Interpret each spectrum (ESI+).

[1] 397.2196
73.0651 0.121 "C4H9O+", 83.0858 0.036, 101.0708 0.027, 133.1014 0.029, 151.1117 0.023, 157.1013 0.026, 181.0838 0.061 "C8H14NaO3+", 191.0680 0.084 "C9H12NaO3+", 223.0942 1.000 "C10H16NaO4+ (loss of C9H18O3)", 224.0978 0.068, 263.1245 0.056 "C13H20NaO4+ (loss of C6H14O3)", 265.1407 0.178 "C13H22NaO4+ (loss of C6H12O3)", 293.1354 0.386 "C14H22NaO5+ (loss of C5H12O2)", 294.1381 0.033, 299.1614 0.090, 305.1718 0.027, 331.1877 0.140, 333.1676 0.031, 363.2140 0.095, 365.1936 0.364 "C18H30NaO6+ (loss of CH4O)", 366.1970 0.037, 397.2219 0.043 "C19H34NaO7+ precursor"
Result: C19H34NaO7+; most likely C19H34O7 as [M+Na]+. No structure assigned. (p = 0.92). Observed at 3.6 min.

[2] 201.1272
55.0547 0.016, 67.0545 0.024 "C5H7+ (loss of C9H10O)", 83.0492 0.041 "C5H7O+ (loss of C9H10)", 91.0543 0.034 "C7H7+ (loss of C7H10O)", 105.0697 0.021 "C8H9+ (loss of C6H8O)", 117.0699 0.185 "C9H9+ (loss of C5H8O)", 119.0855 0.019 "C9H11+ (loss of C5H6O)", 128.9506 0.016, 129.0700 0.057 "C10H9+ (loss of C4H8O)", 131.0855 0.149 "C10H11+ (loss of C4H6O)", 141.0699 0.084 "C11H9+ (loss of C3H8O)", 145.0650 0.035 "C10H9O+ (loss of C4H8)", 145.1014 0.058 "C11H13+ (loss of C3H4O)", 155.0856 0.066 "C12H11+ (loss of C2H6O)", 157.1013 0.434 "C12H13+ (loss of C2H4O)", 158.1046 0.023, 159.0801 0.018 "C11H11O+ (loss of C3H6)", 159.1167 0.029 "C12H15+ (loss of C2H2O)", 173.1324 0.070 "C13H17+ (loss of CO)", 183.1169 0.241 "C14H15+ (loss of H2O)", 184.1205 0.016, 201.1273 1.000 "C14H17O+ precursor"
Result: Ion formula C14H17O+; adduct and structure open. (p = 1.00). Observed at 3.6 min.

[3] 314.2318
71.0494 0.139 "C4H7O+", 137.0961 1.000 "C9H13O+ (loss of C8H19NO3)", 138.0994 0.050, 173.1326 0.041, 191.1430 0.037, 243.1744 0.023, 261.1848 0.052 "C17H25O2+ (loss of 2 H2O + NH3)", 279.1951 0.372 "C17H27O3+ (loss of H2O + NH3)", 280.1985 0.036
Result: C17H32NO4+; most likely C17H28O4 as [M+NH4]+. No structure assigned. (p = 0.97). Observed at 3.7 min.

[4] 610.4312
71.0494 0.059 "C4H7O+", 137.0961 0.168 "C9H13O+", 149.0961 0.028, 181.1587 0.083 "C12H21O+", 233.1900 0.097 "C16H25O+", 243.1742 0.020, 251.2004 0.060 "C16H27O2+", 261.1847 0.427 "C17H25O2+", 262.1879 0.042, 279.1951 1.000 "C17H27O3+", 280.1984 0.094, 297.2055 0.162 "C17H29O4+"
Result: C34H60NO8+; most likely C17H28O4 as [2M+NH4]+. No structure assigned. Another ion of the same compound would help confirm this. (p = 0.92). Observed at 3.8 min.

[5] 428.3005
67.0546 0.416 "C5H7+", 71.0858 0.811 "C5H11+", 79.0545 0.474 "C6H7+", 81.0701 0.418 "C6H9+", 91.0543 0.631 "C7H7+", 93.0700 0.510 "C7H9+", 99.0805 0.570 "C6H11O+", 105.0700 0.474 "C8H9+", 117.0699 1.000 "C9H9+", 119.0857 0.444 "C9H11+", 129.0699 0.598 "C10H9+", 131.0855 0.740 "C10H11+", 141.0700 0.479 "C11H9+", 143.0857 0.593 "C11H11+", 145.1012 0.499 "C11H13+", 155.0857 0.458 "C12H11+", 157.1015 0.587 "C12H13+", 159.1170 0.453 "C12H15+", 169.1012 0.678 "C13H13+", 183.1171 0.583 "C14H15+", 187.1120 0.566 "C13H15O+", 293.1746 0.412
Result: C23H42NO6+; most likely C23H38O6 as [M+NH4]+. No structure assigned. (p = 0.95). Observed at 3.8 min.

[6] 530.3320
67.0546 0.404 "C5H7+", 81.0700 0.570 "C6H9+", 91.0542 0.417 "C7H7+", 93.0699 0.502 "C7H9+", 95.0855 0.621 "C7H11+", 105.0699 0.619 "C8H9+", 107.0856 0.372 "C8H11+", 109.1012 0.367 "C8H13+", 119.0856 0.647 "C9H11+", 121.1012 0.668 "C9H13+", 133.1012 0.637 "C10H13+", 135.1168 0.465 "C10H15+", 147.1169 0.611 "C11H15+", 149.1326 0.355 "C11H17+", 159.1170 0.555 "C12H15+", 161.1326 1.000 "C12H17+", 171.1169 0.462 "C13H15+", 173.1326 0.408 "C13H17+", 175.1482 0.805 "C13H19+", 185.1326 0.376 "C14H17+", 241.1951 0.922 "C18H25+", 259.2054 0.981 "C18H27O+"
Result: C27H48NO9+; most likely C27H44O9 as [M+NH4]+. No structure assigned. (p = 0.97). Observed at 4.0 min.

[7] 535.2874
102.0548 0.012, 137.0960 0.018 "C9H13O+", 140.0679 0.018, 203.0526 0.012 "C6H12NaO6+", 259.0774 0.017 "C9H16NaO7+", 263.2002 0.168 "C17H27O2+", 264.2040 0.077, 288.9987 0.010, 299.0614 0.009, 301.9924 0.009, 346.7464 0.010, 355.2478 0.093, 356.2513 0.034, 405.8069 0.008, 517.2766 0.013 "C27H42NaO8+ (loss of H2O)", 535.2878 1.000 "C27H44NaO9+ precursor"
Result: C27H44NaO9+; most likely C27H44O9 as [M+Na]+. No structure assigned. Another ion of the same compound would help confirm this. (p = 0.90). Observed at 4.0 min.

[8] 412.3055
55.0548 0.133 "C4H7+", 67.0546 0.140 "C5H7+", 71.0495 0.196 "C4H7O+", 79.0544 0.132 "C6H7+", 81.0701 0.150 "C6H9+", 83.0856 0.234 "C6H11+", 91.0542 0.307 "C7H7+", 93.0699 0.149 "C7H9+", 95.0855 0.176 "C7H11+", 99.0441 0.308 "C5H7O2+", 101.0597 0.619 "C5H9O2+", 105.0697 0.394 "C8H9+", 119.0856 0.406 "C9H11+", 129.0546 0.786 "C6H9O3+", 131.0707 0.192 "C6H11O3+", 131.0857 0.160 "C10H11+", 133.1012 0.192 "C10H13+", 175.1482 1.000 "C13H19+", 189.1639 0.200 "C14H21+", 281.1891 0.169 "C20H25O+ (loss of C3H17NO4)", 299.2004 0.525 "C20H27O2+ (loss of C3H15NO3)", 331.2272 0.181 "C21H31O3+ (loss of C2H11NO2)"
Result: C23H42NO5+; most likely C23H38O5 as [M+NH4]+. No structure assigned. (p = 0.93). Observed at 4.0 min.

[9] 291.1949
69.0339 0.029 "C4H5O+", 79.0546 0.039 "C6H7+", 81.0701 0.082 "C6H9+", 91.0542 0.031 "C7H7+", 93.0700 0.072 "C7H9+ (loss of C11H18O3)", 95.0858 0.047 "C7H11+ (loss of C11H16O3)", 105.0696 0.040 "C8H9+ (loss of C10H18O3)", 107.0856 0.049 "C8H11+ (loss of C10H16O3)", 109.1011 0.028 "C8H13+ (loss of C10H14O3)", 119.0857 0.052 "C9H11+ (loss of C9H16O3)", 121.1013 0.029 "C9H13+ (loss of C9H14O3)", 123.0806 0.030 "C8H11O+ (loss of C10H16O2)", 131.0855 0.029 "C10H11+ (loss of C8H16O3)", 133.1015 0.029 "C10H13+ (loss of C8H14O3)", 135.0804 0.166 "C9H11O+ (loss of C9H16O2)", 137.0957 0.039 "C9H13O+ (loss of C9H14O2)", 145.1013 0.041 "C11H13+ (loss of C7H14O3)", 147.0803 0.049 "C10H11O+ (loss of C8H16O2)", 149.0962 0.128 "C10H13O+ (loss of C8H14O2)", 163.1121 0.047 "C11H15O+ (loss of C7H12O2)", 273.1845 0.063 "C18H25O2+ (loss of H2O)", 291.1951 1.000 "C18H27O3+ precursor"
Result: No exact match. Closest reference: FA 18:3;O ([M+H-H2O]+ 277.2162), shifted by +13.9793 (+O -H2). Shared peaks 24, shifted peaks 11. That gives C18H27O3+. Reads as CH2 oxidized to a carbonyl. The link is tentative. Observed at 4.0 min.

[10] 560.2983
56.0500 0.153 "C3H6N+", 67.0546 0.288 "C5H7+", 69.0702 0.134 "C5H9+", 79.0545 0.207 "C6H7+", 81.0701 0.287 "C6H9+", 91.0543 0.299 "C7H7+", 93.0700 0.264 "C7H9+", 95.0856 0.285 "C7H11+", 102.0551 0.616 "C4H8NO2+", 105.0700 0.199 "C8H9+", 107.0856 0.157 "C8H11+", 109.1013 0.104 "C8H13+", 117.0700 0.108 "C9H9+", 119.0856 0.293 "C9H11+", 121.1013 0.149 "C9H13+", 129.0547 0.168 "C6H9O3+", 131.0856 0.132 "C10H11+", 133.1012 0.197 "C10H13+", 203.1797 0.225 "C15H23+", 269.2262 0.103 "C20H29+", 361.2741 1.000 "C23H37O3+ (loss of C4H10NO6P)", 362.2774 0.146
Result: C27H47NO9P+; most likely C27H46NO9P as [M+H]+. No structure assigned. Class: Glycerophospholipids. (p = 0.94). Observed at 4.1 min.

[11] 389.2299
69.0703 0.005, 81.0701 0.007, 89.0597 0.022, 133.0858 0.008, 135.0803 0.008, 179.0681 0.008, 221.1153 0.006, 223.0943 0.257 "C10H16NaO4+ (loss of C11H18O)", 224.0977 0.020, 249.1096 0.007, 289.1405 0.008, 292.1968 0.008, 293.2016 0.026, 331.1358 0.014, 371.2188 0.014 "C21H32NaO4+ (loss of H2O)", 389.2301 1.000 "C21H34NaO5+ precursor"
Result: C21H34NaO5+; most likely C21H34O5 as [M+Na]+. No structure assigned. (p = 0.97). Observed at 4.2 min.

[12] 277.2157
55.0547 0.117 "C4H7+", 67.0545 0.245 "C5H7+", 69.0701 0.163 "C5H9+", 79.0544 0.583 "C6H7+ (loss of C12H22O2)", 81.0700 0.334 "C6H9+ (loss of C12H20O2)", 83.0856 0.103 "C6H11+ (loss of C12H18O2)", 91.0542 0.138 "C7H7+ (loss of C11H22O2)", 93.0699 1.000 "C7H9+ (loss of C11H20O2)", 95.0855 0.272 "C7H11+ (loss of C11H18O2)", 97.1012 0.067 "C7H13+ (loss of C11H16O2)", 105.0699 0.120 "C8H9+ (loss of C10H20O2)", 107.0855 0.577 "C8H11+ (loss of C10H18O2)", 109.1012 0.175 "C8H13+ (loss of C10H16O2)", 119.0855 0.121 "C9H11+ (loss of C9H18O2)", 121.1012 0.636 "C9H13+ (loss of C9H16O2)", 133.1012 0.180 "C10H13+ (loss of C8H16O2)", 135.1168 0.726 "C10H15+ (loss of C8H14O2)", 147.1168 0.110 "C11H15+ (loss of C7H14O2)", 149.1325 0.272 "C11H17+ (loss of C7H12O2)", 161.1325 0.065 "C12H17+ (loss of C6H12O2)", 163.1481 0.071 "C12H19+ (loss of C6H10O2)", 277.2155 0.440 "C18H29O2+ precursor"
Result: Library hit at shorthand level: FA 18:3;O | C18H30O3 | [M+H-H2O]+. The places of the oxygens and of any double bond are not determined. Belongs to fatty acid. Observed at 4.2 min.

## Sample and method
Source given for the study: environmental samples
Mass spectrometer: Q Exactive
Preparation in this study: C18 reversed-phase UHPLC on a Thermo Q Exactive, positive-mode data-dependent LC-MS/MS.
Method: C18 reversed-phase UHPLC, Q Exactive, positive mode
Study: EMP 500 Metabolomics
